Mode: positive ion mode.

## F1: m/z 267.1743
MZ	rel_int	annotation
267.174	100	C19H23O+ (precursor)
95.086	16	C7H11+
211.112	13	C15H15O+
197.096	13	C14H13O+
81.070	10	C6H9+
225.128	9	C16H17O+
109.101	9	C8H13+
183.117	9	C14H15+
239.179	9	C18H23+
169.101	7	C13H13+
Ion formula C19H23O+; adduct and structure open. Retention time: 7.7 min.

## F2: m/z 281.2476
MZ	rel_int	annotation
81.070	100	C6H9+
95.086	76	C7H11+
71.086	67	C5H11+
57.070	60	C4H9+
109.101	53	C8H13+
67.055	44	C5H7+
69.070	37	C5H9+
83.086	35	C6H11+
123.117	33
97.101	32	C7H13+
Ion formula C18H33O2+; adduct and structure open. Retention time: 7.2 min.

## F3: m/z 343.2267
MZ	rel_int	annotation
219.102	100	C13H15O3+
163.039	22	C9H7O3+
287.164	21	C18H23O3+
343.227	18	C22H31O3+ (precursor)
69.070	9	C5H9+
181.049	8
231.102	6	C14H15O3+
Ion formula C22H31O3+; adduct and structure open. Retention time: 7.6 min.

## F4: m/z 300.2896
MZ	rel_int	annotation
62.060	100	C2H8NO+
283.263	13	C18H35O2+
300.290	11	C18H38NO2+ (precursor)
57.070	8	C4H9+
71.086	6	C5H11+
95.086	5	C7H11+
85.101	4	C6H13+
Putatively Palmitoylethanolamide (C18H37NO2, [M+H]+): CCCCCCCCCCCCCCCC(=O)NCCO Chain, branch and double-bond positions are not determined. Retention time: 7.3 min.

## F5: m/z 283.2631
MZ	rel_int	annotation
95.085	100	C7H11+
283.263	77	C18H35O2+ (precursor)
71.086	76	C5H11+
81.070	67	C6H9+
109.101	65	C8H13+
99.080	64	C6H11O+
83.086	45	C6H11+
67.055	45	C5H7+
69.070	44	C5H9+
97.101	30	C7H13+
Likely formula C18H34O2 ([M+H]+, ion C18H35O2+). Retention time: 7.3 min.

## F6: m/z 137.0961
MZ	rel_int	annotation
137.096	100	C9H13O+ (precursor)
122.073	31	C8H10O+•
109.101	23	C8H13+
67.055	8	C5H7+
119.086	6	C9H11+
95.086	5	C7H11+
81.070	4	C6H9+
121.065	3	C8H9O+
107.049	2	C7H7O+
91.054	2	C7H7+
Ion formula C9H13O+; adduct and structure open. Retention time: 7.7 min.

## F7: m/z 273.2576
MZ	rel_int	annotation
273.258	100	C20H33+ (precursor)
133.101	32
147.117	28	C11H15+
119.086	28	C9H11+
161.132	24	C12H17+
95.086	22	C7H11+
175.148	21	C13H19+
105.070	19	C8H9+
81.070	18	C6H9+
189.164	16	C14H21+
Ion formula C20H33+; adduct and structure open. Retention time: 7.4 min.

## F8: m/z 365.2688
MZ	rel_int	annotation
347.258	100	C22H35O3+
135.080	64	C9H11O+
365.268	40	C22H37O4+ (precursor)
307.227	37	C19H31O3+
291.195	34	C18H27O3+
329.247	33	C22H33O2+
305.211	28	C19H29O3+
137.096	17	C9H13O+
177.127	17	C12H17O+
81.070	13	C6H9+
Ion formula C22H37O4+; adduct and structure open. Retention time: 7.7 min.

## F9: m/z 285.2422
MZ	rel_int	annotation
95.085	100	C7H11+
81.070	72	C6H9+
109.101	71	C8H13+
57.070	58	C4H9+
83.086	49	C6H11+
69.070	46	C5H9+
271.226	38	C16H31O3+
67.054	31	C5H7+
97.101	29	C7H13+
123.117	28
Ion formula C17H33O3+; adduct and structure open. Retention time: 7.4 min.

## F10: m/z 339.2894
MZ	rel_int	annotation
297.279	100	C19H37O2+
95.086	31	C7H11+
109.101	20	C8H13+
81.070	20	C6H9+
113.096	17	C7H13O+
85.101	15	C6H13+
97.101	13	C7H13+
83.086	12	C6H11+
69.070	11	C5H9+
57.070	11	C4H9+
Ion formula C21H39O3+; adduct and structure open. Retention time: 7.6 min.

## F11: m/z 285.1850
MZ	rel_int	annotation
285.185	100	C19H25O2+ (precursor)
267.174	24	C19H23O+
95.086	23	C7H11+
183.117	16	C14H15+
239.179	15	C18H23+
109.101	15	C8H13+
157.101	14	C12H13+
81.070	12	C6H9+
185.132	12	C14H17+
145.101	11	C11H13+
Ion formula C19H25O2+; adduct and structure open. Retention time: 7.7 min.

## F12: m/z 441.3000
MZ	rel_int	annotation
317.175	100	C19H25O4+
193.049	68	C10H9O4+
95.085	57	C7H11+
81.070	49	C6H9+
191.179	49	C14H23+
249.112	49	C14H17O4+
109.101	43	C8H13+
135.117	35
123.117	35
121.101	31
Ion formula C28H41O4+; adduct and structure open. Retention time: 7.2 min.

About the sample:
Source given for the study: environmental samples
Mass spectrometer: Q Exactive
Method: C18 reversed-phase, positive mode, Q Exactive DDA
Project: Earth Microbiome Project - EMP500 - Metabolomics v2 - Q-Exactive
